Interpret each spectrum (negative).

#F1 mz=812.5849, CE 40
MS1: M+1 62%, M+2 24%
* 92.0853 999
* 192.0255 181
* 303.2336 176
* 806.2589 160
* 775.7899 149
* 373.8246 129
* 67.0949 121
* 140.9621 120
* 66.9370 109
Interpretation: No annotation. tR 15.3 min.

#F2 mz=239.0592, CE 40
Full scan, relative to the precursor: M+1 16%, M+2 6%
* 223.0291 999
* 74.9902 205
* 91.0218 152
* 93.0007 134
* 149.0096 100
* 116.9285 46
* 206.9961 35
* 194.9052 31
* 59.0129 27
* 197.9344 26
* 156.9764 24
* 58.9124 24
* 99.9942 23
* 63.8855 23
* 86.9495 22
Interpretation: No annotation. tR 15.5 min.

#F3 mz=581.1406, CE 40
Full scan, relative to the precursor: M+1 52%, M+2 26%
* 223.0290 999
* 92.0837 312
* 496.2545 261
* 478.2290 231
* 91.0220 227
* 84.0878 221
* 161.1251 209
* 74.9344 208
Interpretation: No confident match or formula. tR 15.7 min.

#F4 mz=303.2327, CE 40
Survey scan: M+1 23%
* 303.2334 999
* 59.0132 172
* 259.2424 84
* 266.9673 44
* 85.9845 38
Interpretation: Ion formula C20H31O2-; adduct and structure open. Class: Fatty Acyls. Possibly formed in the source. tR 16.0 min.
Peak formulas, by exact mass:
- 303.2334: C20H31O2- (precursor)
- 259.2424: C19H31- (loss of CO2)
- 59.0132: C2H3O2-

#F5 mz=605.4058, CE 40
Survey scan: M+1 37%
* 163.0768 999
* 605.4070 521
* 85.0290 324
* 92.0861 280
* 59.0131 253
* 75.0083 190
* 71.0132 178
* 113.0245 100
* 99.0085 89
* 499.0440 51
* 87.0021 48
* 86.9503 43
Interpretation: C35H57O8-; most likely C35H58O8 as [M-H]-. No structure assigned. tR 16.3 min.
Peak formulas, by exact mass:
- 605.4070: C35H57O8- (precursor)
- 163.0768: C10H11O2-
- 113.0245: C5H5O3-
- 99.0085: C4H3O3-
- 85.0290: C4H5O2-
- 75.0083: C2H3O3-
- 71.0132: C3H3O2-
- 59.0131: C2H3O2-
Ranked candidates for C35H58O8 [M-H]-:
- Cc1c(C)c2c(c(C)c1OC1OC(C(=O)O)C(O)C(O)C1O)CCC(C)(CCCC(C)CCCC(C)CCCC(C)C)O2 (in silico): 16%
- something else: 84%

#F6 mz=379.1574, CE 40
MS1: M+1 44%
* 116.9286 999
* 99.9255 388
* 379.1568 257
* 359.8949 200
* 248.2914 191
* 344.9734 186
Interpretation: Not annotated. tR 16.3 min.

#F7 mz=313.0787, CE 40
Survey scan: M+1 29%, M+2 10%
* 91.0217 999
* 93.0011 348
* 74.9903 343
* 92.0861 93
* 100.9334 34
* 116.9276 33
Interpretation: Unknown. tR 16.3 min.

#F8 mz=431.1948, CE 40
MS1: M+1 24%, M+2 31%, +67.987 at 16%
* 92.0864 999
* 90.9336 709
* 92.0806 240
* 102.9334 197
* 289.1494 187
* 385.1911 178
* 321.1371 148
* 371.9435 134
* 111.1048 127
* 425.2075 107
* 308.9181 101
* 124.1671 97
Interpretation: Not annotated. tR 16.3 min.

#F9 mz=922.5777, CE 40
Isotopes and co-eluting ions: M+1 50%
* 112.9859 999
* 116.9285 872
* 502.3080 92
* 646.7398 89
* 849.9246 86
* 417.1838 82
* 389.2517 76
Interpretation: Unknown. tR 16.4 min.

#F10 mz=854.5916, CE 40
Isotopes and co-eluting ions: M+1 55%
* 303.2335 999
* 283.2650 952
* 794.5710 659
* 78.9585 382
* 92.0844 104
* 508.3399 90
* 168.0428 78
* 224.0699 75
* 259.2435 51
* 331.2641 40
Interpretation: Level 3: PC 18:0_20:4 | C46H84NO8P | [M+HCOO]-. tR 16.6 min.
Peak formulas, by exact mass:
- 794.5710: C45H81NO8P- (loss of C2H4O2)
- 508.3399: C25H51NO7P-
- 331.2641: C22H35O2-
- 303.2335: C20H31O2-
- 283.2650: C18H35O2-
- 259.2435: C19H31-
- 224.0699: C7H15NO5P-
- 168.0428: C4H11NO4P-
- 78.9585: O3P-

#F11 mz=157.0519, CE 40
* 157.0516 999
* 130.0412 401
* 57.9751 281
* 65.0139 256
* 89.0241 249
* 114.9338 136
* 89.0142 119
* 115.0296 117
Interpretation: C8H5N4-; most likely C8H6N4 as [M-H]-. No structure assigned. tR 16.6 min.
Peak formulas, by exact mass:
- 157.0516: C8H5N4- (precursor)
- 130.0412: C7H4N3- (loss of HCN)
- 65.0139: C3HN2- (loss of C5H4N2)
Ranked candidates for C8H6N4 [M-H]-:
- [3-(cyanoamino)phenyl]cyanamide, N#CNc1cccc(NC#N)c1: 13%
- [2-(cyanoamino)phenyl]cyanamide, N#CNc1ccccc1NC#N: 7%
- something else: 80%

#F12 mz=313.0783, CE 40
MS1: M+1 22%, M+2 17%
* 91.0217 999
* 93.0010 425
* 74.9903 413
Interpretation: Unassigned. tR 16.7 min.

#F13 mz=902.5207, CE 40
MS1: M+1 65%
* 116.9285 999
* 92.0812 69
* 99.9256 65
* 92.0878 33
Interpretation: No annotation. tR 16.7 min.

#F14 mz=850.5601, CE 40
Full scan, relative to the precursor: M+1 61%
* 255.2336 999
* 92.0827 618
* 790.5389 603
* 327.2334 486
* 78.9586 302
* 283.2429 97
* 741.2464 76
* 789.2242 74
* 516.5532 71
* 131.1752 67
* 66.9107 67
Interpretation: [M+HCOO]- of PC 16:0_22:6, C46H80NO8P (rule-based lipid annotation). Chain lengths come from the fragments; sn-positions and double-bond positions are open. tR 16.9 min.
Peak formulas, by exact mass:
- 790.5389: C45H77NO8P- (loss of C2H4O2)
- 327.2334: C22H31O2-
- 283.2429: C21H31-
- 255.2336: C16H31O2-
- 78.9586: O3P-

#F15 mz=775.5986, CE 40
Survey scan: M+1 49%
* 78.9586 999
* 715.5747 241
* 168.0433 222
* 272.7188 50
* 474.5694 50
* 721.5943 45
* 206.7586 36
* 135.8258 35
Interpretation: [M+HCOO]- of SM 36:1;O2, C41H83N2O6P (rule-based lipid annotation). Sum composition; the individual chains are not resolved. tR 16.9 min.
Peak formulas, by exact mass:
- 715.5747: C40H80N2O6P- (loss of C2H4O2)
- 168.0433: C4H11NO4P-
- 78.9586: O3P-

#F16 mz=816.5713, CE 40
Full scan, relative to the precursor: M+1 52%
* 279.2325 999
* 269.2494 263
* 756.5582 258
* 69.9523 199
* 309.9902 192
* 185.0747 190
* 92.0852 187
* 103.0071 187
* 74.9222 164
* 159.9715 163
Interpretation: Unassigned. tR 17.0 min.

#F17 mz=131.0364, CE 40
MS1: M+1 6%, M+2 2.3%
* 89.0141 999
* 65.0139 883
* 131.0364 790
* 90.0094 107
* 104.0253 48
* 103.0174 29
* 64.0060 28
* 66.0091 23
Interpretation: Ion formula C6H3N4-; adduct and structure open. Class: Organonitrogen compounds. tR 17.0 min.
Peak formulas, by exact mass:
- 131.0364: C6H3N4- (precursor)
- 90.0094: C4N3- (loss of C2H3N)
- 65.0139: C3HN2- (loss of C3H2N2)

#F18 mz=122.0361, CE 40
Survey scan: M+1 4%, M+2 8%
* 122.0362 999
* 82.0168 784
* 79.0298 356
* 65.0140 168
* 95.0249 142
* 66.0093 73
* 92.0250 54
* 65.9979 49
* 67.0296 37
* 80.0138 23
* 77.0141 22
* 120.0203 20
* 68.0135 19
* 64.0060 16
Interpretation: Ion formula C5H4N3O-; adduct and structure open. tR 17.0 min.
Peak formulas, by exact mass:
- 122.0362: C5H4N3O- (precursor)
- 95.0249: C4H3N2O- (loss of HCN)
- 92.0250: C4H2N3- (loss of CH2O)
- 82.0168: C3H2N2O-•
- 79.0298: C4H3N2- (loss of HNCO)
- 67.0296: C3H3N2- (loss of C2HNO)
- 65.9979: C3NO- (loss of C2H4N2)
- 65.0140: C3HN2- (loss of C2H3NO)

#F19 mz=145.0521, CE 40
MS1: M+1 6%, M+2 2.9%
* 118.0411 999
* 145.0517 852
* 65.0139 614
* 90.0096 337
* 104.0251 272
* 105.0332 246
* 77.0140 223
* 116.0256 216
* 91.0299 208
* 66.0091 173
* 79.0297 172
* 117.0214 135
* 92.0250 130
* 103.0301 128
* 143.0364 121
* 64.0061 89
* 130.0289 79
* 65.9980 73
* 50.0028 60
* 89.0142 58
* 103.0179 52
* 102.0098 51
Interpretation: C7H5N4-; most likely C7H6N4 as [M-H]-. No structure assigned. tR 17.0 min.
Peak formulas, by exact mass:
- 145.0517: C7H5N4- (precursor)
- 118.0411: C6H4N3- (loss of HCN)
- 105.0332: C5H3N3-•
- 92.0250: C4H2N3- (loss of C3H3N)
- 91.0299: C5H3N2- (loss of C2H2N2)
- 90.0096: C4N3- (loss of C3H5N)
- 79.0297: C4H3N2- (loss of C3H2N2)
- 77.0140: C4HN2- (loss of C3H4N2)
- 65.0139: C3HN2- (loss of C4H4N2)
- 50.0028: C3N- (loss of C4H5N3)
Ranked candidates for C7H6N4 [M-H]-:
- 2-amino-5-methyl-1H-pyrrole-3,4-dicarbonitrile, Cc1[nH]c(N)c(C#N)c1C#N: 37%
- something else: 63%

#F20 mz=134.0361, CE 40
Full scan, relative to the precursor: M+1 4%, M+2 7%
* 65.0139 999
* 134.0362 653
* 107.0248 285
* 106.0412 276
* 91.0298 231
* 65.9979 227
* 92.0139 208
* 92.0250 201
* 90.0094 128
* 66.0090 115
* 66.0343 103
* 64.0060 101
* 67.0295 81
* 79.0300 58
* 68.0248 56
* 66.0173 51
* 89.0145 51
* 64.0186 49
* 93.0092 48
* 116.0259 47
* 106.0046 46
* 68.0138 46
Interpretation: C6H4N3O-; most likely C6H5N3O as [M-H]-. No structure assigned. tR 17.0 min.
Peak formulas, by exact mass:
- 134.0362: C6H4N3O- (precursor)
- 107.0248: C5H3N2O- (loss of HCN)
- 106.0412: C5H4N3- (loss of CO)
- 106.0046: C4N3O- (loss of C2H4)
- 93.0092: C4HN2O- (loss of C2H3N)
- 92.0250: C4H2N3- (loss of C2H2O)
- 91.0298: C5H3N2- (loss of HNCO)
- 90.0094: C4N3- (loss of C2H4O)
- 79.0300: C4H3N2- (loss of C2HNO)
- 68.0138: C3H2NO- (loss of C3H2N2)
- 67.0295: C3H3N2- (loss of C3HNO)
- 66.0343: C4H4N- (loss of C2N2O)
- 65.9979: C3NO- (loss of C3H4N2)
- 65.0139: C3HN2- (loss of C3H3NO)
- 64.0186: C4H2N- (loss of C2H2N2O)
- 64.0060: C3N2-•
Ranked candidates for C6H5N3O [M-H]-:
- 1H-pyrrolo[2,3-b][1,4]oxazin-6-imine, N=c1cc2[nH]ccoc-2n1: 8%
- [1,2,4]triazolo[1,5-a]pyridin-7-ol, O=c1ccn2[nH]cnc2c1: 5%
- 4H-pyrazolo[1,5-a]pyrimidin-5-one, Oc1ccn2nccc2n1: 4%
- something else: 83%

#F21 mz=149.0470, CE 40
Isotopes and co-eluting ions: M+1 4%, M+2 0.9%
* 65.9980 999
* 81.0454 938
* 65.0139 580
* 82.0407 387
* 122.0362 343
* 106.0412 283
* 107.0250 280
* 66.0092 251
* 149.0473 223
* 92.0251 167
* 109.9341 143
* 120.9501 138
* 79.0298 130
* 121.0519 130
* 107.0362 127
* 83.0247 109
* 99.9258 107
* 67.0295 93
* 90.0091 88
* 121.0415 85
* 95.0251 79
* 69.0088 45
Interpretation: C6H5N4O-; most likely C6H6N4O as [M-H]-. No structure assigned. tR 17.0 min.
Peak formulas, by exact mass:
- 149.0473: C6H5N4O- (precursor)
- 122.0362: C5H4N3O- (loss of HCN)
- 121.0519: C5H5N4- (loss of CO)
- 107.0362: C4H3N4- (loss of C2H2O)
- 107.0250: C5H3N2O- (loss of CH2N2)
- 106.0412: C5H4N3- (loss of HNCO)
- 95.0251: C4H3N2O- (loss of C2H2N2)
- 92.0251: C4H2N3- (loss of C2H3NO)
- 90.0091: C4N3- (loss of C2H5NO)
- 83.0247: C3H3N2O- (loss of C3H2N2)
- 82.0407: C3H4N3- (loss of C3HNO)
- 81.0454: C4H5N2- (loss of C2N2O)
- 79.0298: C4H3N2- (loss of C2H2N2O)
- 69.0088: C2HN2O- (loss of C4H4N2)
- 67.0295: C3H3N2- (loss of C3H2N2O)
- 65.9980: C3NO- (loss of C3H5N3)
- 65.0139: C3HN2- (loss of C3H4N2O)

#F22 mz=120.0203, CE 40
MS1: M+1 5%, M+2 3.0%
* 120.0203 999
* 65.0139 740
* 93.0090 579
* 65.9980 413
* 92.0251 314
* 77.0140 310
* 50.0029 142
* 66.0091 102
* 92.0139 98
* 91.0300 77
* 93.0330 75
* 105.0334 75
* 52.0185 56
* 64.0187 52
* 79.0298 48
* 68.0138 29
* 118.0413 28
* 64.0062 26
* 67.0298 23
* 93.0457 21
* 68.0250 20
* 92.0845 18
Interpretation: C5H2N3O-; most likely C5H3N3O as [M-H]-. No structure assigned. tR 17.0 min.
Peak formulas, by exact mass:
- 120.0203: C5H2N3O- (precursor)
- 93.0090: C4HN2O- (loss of HCN)
- 92.0251: C4H2N3- (loss of CO)
- 77.0140: C4HN2- (loss of HNCO)
- 65.9980: C3NO- (loss of C2H2N2)
- 65.0139: C3HN2- (loss of C2HNO)
- 64.0187: C4H2N- (loss of CN2O)
- 52.0185: C3H2N- (loss of C2N2O)
- 50.0029: C3N- (loss of C2H2N2O)

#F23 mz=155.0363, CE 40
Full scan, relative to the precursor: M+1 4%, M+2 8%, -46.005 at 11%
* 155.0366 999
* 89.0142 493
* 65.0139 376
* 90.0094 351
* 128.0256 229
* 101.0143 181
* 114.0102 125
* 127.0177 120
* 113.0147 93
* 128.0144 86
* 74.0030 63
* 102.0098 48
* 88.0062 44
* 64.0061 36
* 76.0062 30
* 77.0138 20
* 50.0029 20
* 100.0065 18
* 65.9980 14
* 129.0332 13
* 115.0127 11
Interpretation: Ion formula C8H3N4-; adduct and structure open. tR 17.0 min.
Peak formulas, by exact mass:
- 155.0366: C8H3N4- (precursor)
- 90.0094: C4N3- (loss of C4H3N)
- 77.0138: C4HN2- (loss of C4H2N2)

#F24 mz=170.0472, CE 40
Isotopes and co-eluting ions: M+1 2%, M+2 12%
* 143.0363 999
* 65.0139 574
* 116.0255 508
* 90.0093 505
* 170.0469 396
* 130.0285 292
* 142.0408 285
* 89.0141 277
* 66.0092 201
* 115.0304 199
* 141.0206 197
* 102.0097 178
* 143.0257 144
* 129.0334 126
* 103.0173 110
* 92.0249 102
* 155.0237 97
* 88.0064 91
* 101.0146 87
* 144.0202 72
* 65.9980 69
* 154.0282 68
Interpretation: C8H4N5-; most likely C8H5N5 as [M-H]-. No structure assigned. tR 17.0 min.
Peak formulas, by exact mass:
- 170.0469: C8H4N5- (precursor)
- 92.0249: C4H2N3- (loss of C4H2N2)
- 90.0093: C4N3- (loss of C4H4N2)
- 65.0139: C3HN2-

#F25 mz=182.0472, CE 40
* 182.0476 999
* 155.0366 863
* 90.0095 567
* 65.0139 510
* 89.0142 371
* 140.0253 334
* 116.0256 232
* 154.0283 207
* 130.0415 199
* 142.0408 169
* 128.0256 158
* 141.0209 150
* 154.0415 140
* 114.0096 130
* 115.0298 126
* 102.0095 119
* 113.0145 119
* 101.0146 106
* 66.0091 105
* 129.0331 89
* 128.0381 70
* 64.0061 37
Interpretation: C9H4N5-; most likely C9H5N5 as [M-H]-. No structure assigned. tR 17.1 min.
Peak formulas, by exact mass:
- 182.0476: C9H4N5- (precursor)
- 90.0095: C4N3- (loss of C5H4N2)
- 65.0139: C3HN2-

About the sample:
Organism: Canis lupus familiaris
Mass spectrometer: Thermo Q Exactive Orbitrap
Material: serum
This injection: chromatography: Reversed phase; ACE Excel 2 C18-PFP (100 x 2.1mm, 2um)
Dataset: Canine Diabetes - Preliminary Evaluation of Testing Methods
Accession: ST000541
